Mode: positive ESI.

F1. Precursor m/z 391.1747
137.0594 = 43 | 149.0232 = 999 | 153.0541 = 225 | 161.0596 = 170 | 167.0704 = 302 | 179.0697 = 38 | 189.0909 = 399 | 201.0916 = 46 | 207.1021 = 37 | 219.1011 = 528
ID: Likely formula C21H26O7 ([M+H]+, ion C21H27O7+). Elutes at 520 s.
Fragment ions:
  219.1011 C13H15O3+
  201.0916 C13H13O2+
  189.0909 C12H13O2+
  167.0704 C9H11O3+
  161.0596 C10H9O2+
  153.0541 C8H9O3+
  149.0232 C8H5O3+
  137.0594 C8H9O2+

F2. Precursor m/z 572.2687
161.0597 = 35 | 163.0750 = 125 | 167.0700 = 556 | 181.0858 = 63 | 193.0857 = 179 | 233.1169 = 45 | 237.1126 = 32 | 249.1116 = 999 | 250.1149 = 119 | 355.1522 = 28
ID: Likely formula C27H38O12 ([M+NH4]+, ion C27H42NO12+). Elutes at 521 s.
Ranked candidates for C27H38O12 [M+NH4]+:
  Ssioriside, COc1cc(CC(CO)C(COC2OCC(O)C(O)C2O)Cc2cc(OC)c(O)c(OC)c2)cc(OC)c1O 44%
  none of these 56%
Fragment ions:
  249.1116 C14H17O4+
  233.1169 C14H17O3+
  193.0857 C11H13O3+
  181.0858 C10H13O3+
  167.0700 C9H11O3+
  163.0750 C10H11O2+

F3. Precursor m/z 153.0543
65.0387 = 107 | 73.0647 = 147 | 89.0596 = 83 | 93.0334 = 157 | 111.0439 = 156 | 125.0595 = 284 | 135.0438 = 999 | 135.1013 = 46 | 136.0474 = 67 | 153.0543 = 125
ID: Ion formula C8H9O3+; adduct and structure open. Elutes at 522 s.
Fragment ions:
  153.0543 C8H9O3+ precursor
  135.0438 C8H7O2+
  125.0595 C7H9O2+
  111.0439 C6H7O2+
  93.0334 C6H5O+
  65.0387 C5H5+

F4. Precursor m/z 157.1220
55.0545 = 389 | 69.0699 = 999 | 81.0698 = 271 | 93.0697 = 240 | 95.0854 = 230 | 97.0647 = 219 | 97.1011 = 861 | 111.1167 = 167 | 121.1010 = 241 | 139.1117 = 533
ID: Ion formula C9H17O2+; adduct and structure open. Class: Lactones. Elutes at 527 s.
Fragment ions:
  139.1117 C9H15O+
  121.1010 C9H13+
  111.1167 C8H15+
  97.1011 C7H13+
  97.0647 C6H9O+
  95.0854 C7H11+
  93.0697 C7H9+
  81.0698 C6H9+
  69.0699 C5H9+
  55.0545 C4H7+

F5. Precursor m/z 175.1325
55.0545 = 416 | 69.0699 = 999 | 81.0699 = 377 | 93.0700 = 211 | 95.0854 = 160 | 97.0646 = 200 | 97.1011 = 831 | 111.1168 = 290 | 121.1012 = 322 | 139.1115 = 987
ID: Likely formula C9H18O3 ([M+H]+, ion C9H19O3+). Elutes at 527 s.
Ranked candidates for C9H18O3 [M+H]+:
  Nonanoic acid, 3-hydroxy-, (S)-, CCCCCCC(O)CC(=O)O 6%
  3-hydroxy-4-methyloctanoic acid, CCCCC(C)C(O)CC(=O)O 5%
  none of these 89%
Fragment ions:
  139.1115 C9H15O+
  121.1012 C9H13+
  111.1168 C8H15+
  97.1011 C7H13+
  97.0646 C6H9O+
  95.0854 C7H11+
  93.0700 C7H9+
  81.0699 C6H9+
  69.0699 C5H9+
  55.0545 C4H7+

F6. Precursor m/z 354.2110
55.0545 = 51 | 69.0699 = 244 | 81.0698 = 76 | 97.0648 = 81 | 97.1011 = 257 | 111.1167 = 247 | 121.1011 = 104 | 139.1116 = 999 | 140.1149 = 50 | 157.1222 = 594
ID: Likely formula C15H28O8 ([M+NH4]+, ion C15H32NO8+). Elutes at 527 s.
Fragment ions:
  157.1222 C9H17O2+
  139.1116 C9H15O+
  121.1011 C9H13+
  111.1167 C8H15+
  97.1011 C7H13+
  97.0648 C6H9O+
  81.0698 C6H9+
  69.0699 C5H9+
  55.0545 C4H7+

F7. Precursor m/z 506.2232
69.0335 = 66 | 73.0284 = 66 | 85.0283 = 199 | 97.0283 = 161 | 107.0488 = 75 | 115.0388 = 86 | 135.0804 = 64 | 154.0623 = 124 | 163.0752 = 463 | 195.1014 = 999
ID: Level 3: related to the [M+NH4]+ ion of Gaultherin, COC(=O)c1ccccc1OC1OC(COC2OCC(O)C(O)C2O)C(O)C(O)C1O, with +C3H6 (+42.0470 Da). Formula C22H32O12, [M+NH4]+. The scaffold is a hypothesis. Elutes at 528 s.
Fragment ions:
  195.1014 C11H15O3+
  163.0752 C10H11O2+
  115.0388 C5H7O3+
  97.0283 C5H5O2+
  85.0283 C4H5O2+
  73.0284 C3H5O2+
  69.0335 C4H5O+

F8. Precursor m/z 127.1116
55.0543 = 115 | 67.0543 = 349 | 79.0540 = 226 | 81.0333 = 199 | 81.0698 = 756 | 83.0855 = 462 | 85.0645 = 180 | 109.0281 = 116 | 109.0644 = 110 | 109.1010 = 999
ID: Ion formula C8H15O+; adduct and structure open. Class: Organooxygen compounds. Elutes at 528 s.
Fragment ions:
  109.1010 C8H13+
  85.0645 C5H9O+
  83.0855 C6H11+
  81.0698 C6H9+
  79.0540 C6H7+
  67.0543 C5H7+
  55.0543 C4H7+

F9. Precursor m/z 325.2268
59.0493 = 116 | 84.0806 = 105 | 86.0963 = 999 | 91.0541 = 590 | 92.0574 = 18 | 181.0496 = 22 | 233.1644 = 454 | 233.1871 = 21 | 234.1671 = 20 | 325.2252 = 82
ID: Ion formula C21H29N2O+; adduct and structure open. Class: Carboxylic acids and derivatives. Elutes at 531 s.
Fragment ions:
  325.2252 C21H29N2O+ precursor
  233.1644 C14H21N2O+
  91.0541 C7H7+
  86.0963 C5H12N+
  84.0806 C5H10N+
  59.0493 C3H7O+

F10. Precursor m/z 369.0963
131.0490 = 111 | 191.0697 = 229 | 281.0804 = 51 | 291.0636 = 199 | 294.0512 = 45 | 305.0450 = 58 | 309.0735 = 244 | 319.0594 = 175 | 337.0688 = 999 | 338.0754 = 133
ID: Likely formula C20H16O7 ([M+H]+, ion C20H17O7+). Elutes at 532 s.
Fragment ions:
  337.0688 C19H13O6+
  319.0594 C19H11O5+
  309.0735 C18H13O5+
  291.0636 C18H11O4+
  281.0804 C17H13O4+
  191.0697 C11H11O3+
  131.0490 C9H7O+

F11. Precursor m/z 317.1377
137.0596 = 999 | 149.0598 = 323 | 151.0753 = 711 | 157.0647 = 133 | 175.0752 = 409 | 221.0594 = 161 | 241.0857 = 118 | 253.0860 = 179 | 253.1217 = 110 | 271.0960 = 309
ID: Likely formula C18H20O5 ([M+H]+, ion C18H21O5+). Elutes at 533 s.
Fragment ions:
  271.0960 C16H15O4+
  253.1217 C17H17O2+
  253.0860 C16H13O3+
  241.0857 C15H13O3+
  221.0594 C15H9O2+
  175.0752 C11H11O2+
  157.0647 C11H9O+
  151.0753 C9H11O2+
  149.0598 C9H9O2+
  137.0596 C8H9O2+

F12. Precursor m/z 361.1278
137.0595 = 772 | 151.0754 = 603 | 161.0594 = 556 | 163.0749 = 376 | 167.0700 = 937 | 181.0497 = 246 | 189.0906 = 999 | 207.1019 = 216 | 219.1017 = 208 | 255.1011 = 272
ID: Ion formula C19H21O7+; adduct and structure open. Elutes at 533 s.
Fragment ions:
  255.1011 C16H15O3+
  219.1017 C13H15O3+
  207.1019 C12H15O3+
  189.0906 C12H13O2+
  181.0497 C9H9O4+
  167.0700 C9H11O3+
  163.0749 C10H11O2+
  161.0594 C10H9O2+
  151.0754 C9H11O2+
  137.0595 C8H9O2+

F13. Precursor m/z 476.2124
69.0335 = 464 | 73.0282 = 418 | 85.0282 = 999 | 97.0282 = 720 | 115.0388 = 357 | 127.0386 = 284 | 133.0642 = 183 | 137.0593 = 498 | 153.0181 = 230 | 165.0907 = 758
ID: Likely formula C21H30O11 ([M+NH4]+, ion C21H34NO11+). Class: Organooxygen compounds. Elutes at 533 s.
Ranked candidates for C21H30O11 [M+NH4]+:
  Gein, C=CCc1ccc(OC2OC(COC3OCC(O)C(O)C3O)C(O)C(O)C2O)c(OC)c1 44%
  none of these 56%
Fragment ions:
  165.0907 C10H13O2+
  153.0181 C7H5O4+
  137.0593 C8H9O2+
  133.0642 C9H9O+
  127.0386 C6H7O3+
  115.0388 C5H7O3+
  97.0282 C5H5O2+
  85.0282 C4H5O2+
  73.0282 C3H5O2+
  69.0335 C4H5O+

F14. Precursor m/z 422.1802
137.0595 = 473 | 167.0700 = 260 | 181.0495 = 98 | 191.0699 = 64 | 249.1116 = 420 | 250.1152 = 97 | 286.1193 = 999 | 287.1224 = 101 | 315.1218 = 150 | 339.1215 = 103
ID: Likely formula C21H24O8 ([M+NH4]+, ion C21H28NO8+). Elutes at 536 s.
Fragment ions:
  339.1215 C20H19O5+
  315.1218 C18H19O5+
  286.1193 C17H18O4+•
  249.1116 C14H17O4+
  191.0699 C11H11O3+
  181.0495 C9H9O4+
  167.0700 C9H11O3+
  137.0595 C8H9O2+

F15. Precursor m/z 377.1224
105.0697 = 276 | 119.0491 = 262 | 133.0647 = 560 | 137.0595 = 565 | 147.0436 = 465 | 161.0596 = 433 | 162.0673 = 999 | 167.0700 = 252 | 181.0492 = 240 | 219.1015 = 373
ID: Likely formula C19H20O8 ([M+H]+, ion C19H21O8+). Elutes at 536 s.
Ranked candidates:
  COC(=O)c1cc(OC)c2c(c1)OC(c1ccc(O)c(OC)c1)C(CO)O2 as [M+H]+ 14%
  COc1cc(C(O)C(CO)Oc2c(OC)cc(C(=O)O)cc2OC)ccc1O as [M+H-H2O]+ 4%
  none of these 82%
Fragment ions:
  219.1015 C13H15O3+
  181.0492 C9H9O4+
  167.0700 C9H11O3+
  162.0673 C10H10O2+•
  161.0596 C10H9O2+
  147.0436 C9H7O2+
  137.0595 C8H9O2+
  133.0647 C9H9O+
  119.0491 C8H7O+
  105.0697 C8H9+

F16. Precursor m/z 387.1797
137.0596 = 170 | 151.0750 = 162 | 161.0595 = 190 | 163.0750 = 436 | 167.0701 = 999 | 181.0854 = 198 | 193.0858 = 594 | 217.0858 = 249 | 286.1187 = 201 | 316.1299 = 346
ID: Ion formula C22H27O6+; adduct and structure open. Elutes at 538 s.
Ranked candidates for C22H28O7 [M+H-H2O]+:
  COCC=Cc1ccc(OC(CO)Cc2cc(OC)c(O)c(OC)c2)c(OC)c1 (in silico) 12%
  COCC=Cc1ccc(OC(COC)C(O)c2ccc(O)c(OC)c2)c(OC)c1 8%
  none of these 80%
Fragment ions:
  316.1299 C18H20O5+•
  286.1187 C17H18O4+•
  217.0858 C13H13O3+
  193.0858 C11H13O3+
  181.0854 C10H13O3+
  167.0701 C9H11O3+
  163.0750 C10H11O2+
  161.0595 C10H9O2+
  151.0750 C9H11O2+
  137.0596 C8H9O2+

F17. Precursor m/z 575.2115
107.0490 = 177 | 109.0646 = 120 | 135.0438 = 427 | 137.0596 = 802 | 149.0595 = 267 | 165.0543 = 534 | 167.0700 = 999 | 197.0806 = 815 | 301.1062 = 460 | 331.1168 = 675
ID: Likely formula C29H34O12 ([M+H]+, ion C29H35O12+). Elutes at 539 s.
Fragment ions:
  331.1168 C18H19O6+
  301.1062 C17H17O5+
  197.0806 C10H13O4+
  167.0700 C9H11O3+
  165.0543 C9H9O3+
  149.0595 C9H9O2+
  137.0596 C8H9O2+
  135.0438 C8H7O2+
  109.0646 C7H9O+
  107.0490 C7H7O+

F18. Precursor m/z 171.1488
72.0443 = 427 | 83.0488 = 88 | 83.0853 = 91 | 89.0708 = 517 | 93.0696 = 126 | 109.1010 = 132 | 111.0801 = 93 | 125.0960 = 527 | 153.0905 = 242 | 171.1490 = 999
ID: Likely formula C9H18N2O ([M+H]+, ion C9H19N2O+). Elutes at 540 s.
Ranked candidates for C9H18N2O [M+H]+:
  3-Cyclohexyl-1,1-dimethylurea, CN(C)C(=O)NC1CCCCC1 22%
  none of these 78%
Fragment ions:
  171.1490 C9H19N2O+ precursor
  125.0960 C8H13O+
  111.0801 C7H11O+
  109.1010 C8H13+
  93.0696 C7H9+
  89.0708 C3H9N2O+
  83.0853 C6H11+
  83.0488 C5H7O+
  72.0443 C3H6NO+

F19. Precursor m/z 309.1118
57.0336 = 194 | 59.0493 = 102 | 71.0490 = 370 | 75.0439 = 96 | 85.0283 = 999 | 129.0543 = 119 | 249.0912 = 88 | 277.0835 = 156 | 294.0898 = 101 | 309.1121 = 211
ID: Ion formula C19H17O4+; adduct and structure open. May be an in-source fragment. Elutes at 540 s.
Fragment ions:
  309.1121 C19H17O4+ precursor
  294.0898 C18H14O4+•
  249.0912 C17H13O2+
  129.0543 C6H9O3+
  85.0283 C4H5O2+
  75.0439 C3H7O2+
  71.0490 C4H7O+
  59.0493 C3H7O+
  57.0336 C3H5O+

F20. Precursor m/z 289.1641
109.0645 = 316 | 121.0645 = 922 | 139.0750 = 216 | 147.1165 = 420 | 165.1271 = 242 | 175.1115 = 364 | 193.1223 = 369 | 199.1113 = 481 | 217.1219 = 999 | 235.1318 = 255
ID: Likely formula C14H24O6 ([M+H]+, ion C14H25O6+). Elutes at 542 s.
Ranked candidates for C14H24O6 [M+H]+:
  3,10-dihydroxy-4,9-dimethyldodec-6-enedioic acid, CC(CC=CCC(C)C(O)CC(=O)O)C(O)CC(=O)O 30%
  none of these 70%
Fragment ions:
  235.1318 C14H19O3+
  217.1219 C14H17O2+
  199.1113 C14H15O+
  193.1223 C12H17O2+
  175.1115 C12H15O+
  165.1271 C11H17O+
  147.1165 C11H15+
  139.0750 C8H11O2+
  121.0645 C8H9O+
  109.0645 C7H9O+

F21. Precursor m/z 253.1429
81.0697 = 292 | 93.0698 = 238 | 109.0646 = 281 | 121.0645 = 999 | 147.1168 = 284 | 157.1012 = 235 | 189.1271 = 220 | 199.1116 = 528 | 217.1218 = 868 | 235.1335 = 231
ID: Ion formula C14H21O4+; adduct and structure open. Elutes at 542 s.
Fragment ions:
  235.1335 C14H19O3+
  217.1218 C14H17O2+
  199.1116 C14H15O+
  189.1271 C13H17O+
  157.1012 C12H13+
  147.1168 C11H15+
  121.0645 C8H9O+
  109.0646 C7H9O+
  93.0698 C7H9+
  81.0697 C6H9+

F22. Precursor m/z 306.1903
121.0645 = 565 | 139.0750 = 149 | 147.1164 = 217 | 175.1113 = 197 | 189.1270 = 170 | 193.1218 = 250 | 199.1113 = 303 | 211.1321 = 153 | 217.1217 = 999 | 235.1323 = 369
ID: Likely formula C14H24O6 ([M+NH4]+, ion C14H28NO6+). Elutes at 543 s.
Ranked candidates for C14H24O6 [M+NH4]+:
  3,10-dihydroxy-4,9-dimethyldodec-6-enedioic acid, CC(CC=CCC(C)C(O)CC(=O)O)C(O)CC(=O)O 29%
  none of these 71%
Fragment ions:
  235.1323 C14H19O3+
  217.1217 C14H17O2+
  211.1321 C12H19O3+
  193.1218 C12H17O2+
  189.1270 C13H17O+
  175.1113 C12H15O+
  147.1164 C11H15+
  139.0750 C8H11O2+
  121.0645 C8H9O+

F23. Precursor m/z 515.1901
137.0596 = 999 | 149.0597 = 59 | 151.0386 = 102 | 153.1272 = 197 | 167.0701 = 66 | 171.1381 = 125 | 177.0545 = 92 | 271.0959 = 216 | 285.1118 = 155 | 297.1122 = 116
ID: Likely formula C27H30O10 ([M+H]+, ion C27H31O10+). Elutes at 544 s.
Ranked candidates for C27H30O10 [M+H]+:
  COc1cc(C(CO)C(=O)c2ccc(OC(CO)C(O)c3ccc(O)c(OC)c3)c(OC)c2)ccc1O 39%
  none of these 61%
Fragment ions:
  297.1122 C18H17O4+
  285.1118 C17H17O4+
  271.0959 C16H15O4+
  177.0545 C10H9O3+
  171.1381 C10H19O2+
  167.0701 C9H11O3+
  153.1272 C10H17O+
  151.0386 C8H7O3+
  149.0597 C9H9O2+
  137.0596 C8H9O2+

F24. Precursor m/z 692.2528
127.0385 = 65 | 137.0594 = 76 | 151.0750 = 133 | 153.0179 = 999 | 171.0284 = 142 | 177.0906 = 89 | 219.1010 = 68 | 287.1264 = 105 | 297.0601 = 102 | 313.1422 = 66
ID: Likely formula C33H38O15 ([M+NH4]+, ion C33H42NO15+). Class: 2-arylbenzofuran flavonoids. Elutes at 545 s.
Fragment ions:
  313.1422 C19H21O4+
  297.0601 C13H13O8+
  287.1264 C17H19O4+
  219.1010 C13H15O3+
  177.0906 C11H13O2+
  171.0284 C7H7O5+
  153.0179 C7H5O4+
  151.0750 C9H11O2+
  137.0594 C8H9O2+
  127.0385 C6H7O3+

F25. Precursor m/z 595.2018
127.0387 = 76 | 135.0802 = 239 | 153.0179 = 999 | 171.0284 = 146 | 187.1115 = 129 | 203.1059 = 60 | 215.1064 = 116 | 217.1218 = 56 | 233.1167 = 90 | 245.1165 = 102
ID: Ion formula C28H35O14+; adduct and structure open. Elutes at 545 s.
Fragment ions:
  245.1165 C15H17O3+
  233.1167 C14H17O3+
  217.1218 C14H17O2+
  215.1064 C14H15O2+
  203.1059 C13H15O2+
  187.1115 C13H15O+
  171.0284 C7H7O5+
  153.0179 C7H5O4+
  135.0802 C9H11O+
  127.0387 C6H7O3+

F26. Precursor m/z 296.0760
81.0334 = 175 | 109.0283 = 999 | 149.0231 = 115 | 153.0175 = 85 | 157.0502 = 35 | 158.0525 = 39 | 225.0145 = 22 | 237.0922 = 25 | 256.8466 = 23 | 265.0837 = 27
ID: Likely formula C13H10O7 ([M+NH4]+, ion C13H14NO7+). Elutes at 547 s.
Ranked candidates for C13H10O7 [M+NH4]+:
  (5-formylfuran-2-yl)methyl 3,4,5-trihydroxybenzoate, O=Cc1ccc(COC(=O)c2cc(O)c(O)c(O)c2)o1 50%
  none of these 50%
Fragment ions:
  153.0175 C7H5O4+
  149.0231 C8H5O3+
  109.0283 C6H5O2+
  81.0334 C5H5O+

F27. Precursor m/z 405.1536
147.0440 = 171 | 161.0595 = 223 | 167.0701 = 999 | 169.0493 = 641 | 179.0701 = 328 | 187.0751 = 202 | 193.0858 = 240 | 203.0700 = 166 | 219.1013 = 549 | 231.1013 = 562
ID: Likely formula C21H24O8 ([M+H]+, ion C21H25O8+). Elutes at 549 s.
Fragment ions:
  231.1013 C14H15O3+
  219.1013 C13H15O3+
  203.0700 C12H11O3+
  193.0858 C11H13O3+
  187.0751 C12H11O2+
  179.0701 C10H11O3+
  169.0493 C8H9O4+
  167.0701 C9H11O3+
  161.0595 C10H9O2+
  147.0440 C9H7O2+

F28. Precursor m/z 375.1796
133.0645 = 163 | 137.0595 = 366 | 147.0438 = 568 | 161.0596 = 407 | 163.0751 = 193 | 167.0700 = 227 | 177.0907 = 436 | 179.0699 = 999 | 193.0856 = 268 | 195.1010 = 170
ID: Ion formula C21H27O6+; adduct and structure open. Elutes at 550 s.
Fragment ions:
  195.1010 C11H15O3+
  193.0856 C11H13O3+
  179.0699 C10H11O3+
  177.0907 C11H13O2+
  167.0700 C9H11O3+
  163.0751 C10H11O2+
  161.0596 C10H9O2+
  147.0438 C9H7O2+
  137.0595 C8H9O2+
  133.0645 C9H9O+

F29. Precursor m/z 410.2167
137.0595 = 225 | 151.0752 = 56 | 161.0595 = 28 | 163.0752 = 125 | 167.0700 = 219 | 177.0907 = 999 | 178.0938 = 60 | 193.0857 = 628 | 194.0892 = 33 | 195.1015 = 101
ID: Likely formula C21H28O7 ([M+NH4]+, ion C21H32NO7+). Elutes at 550 s.
Fragment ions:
  195.1015 C11H15O3+
  193.0857 C11H13O3+
  177.0907 C11H13O2+
  167.0700 C9H11O3+
  163.0752 C10H11O2+
  151.0752 C9H11O2+
  137.0595 C8H9O2+

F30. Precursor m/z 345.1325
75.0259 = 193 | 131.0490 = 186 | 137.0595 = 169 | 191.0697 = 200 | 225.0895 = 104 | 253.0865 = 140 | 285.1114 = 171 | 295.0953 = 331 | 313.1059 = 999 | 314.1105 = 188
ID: Ion formula C19H21O6+; adduct and structure open. Elutes at 552 s.
Fragment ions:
  313.1059 C18H17O5+
  295.0953 C18H15O4+
  285.1114 C17H17O4+
  253.0865 C16H13O3+
  225.0895 C15H13O2+
  191.0697 C11H11O3+
  137.0595 C8H9O2+
  131.0490 C9H7O+

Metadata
Organisms in the study include: Bacteria, Fungi
Mass spectrometer: Q Exactive Plus
Sample: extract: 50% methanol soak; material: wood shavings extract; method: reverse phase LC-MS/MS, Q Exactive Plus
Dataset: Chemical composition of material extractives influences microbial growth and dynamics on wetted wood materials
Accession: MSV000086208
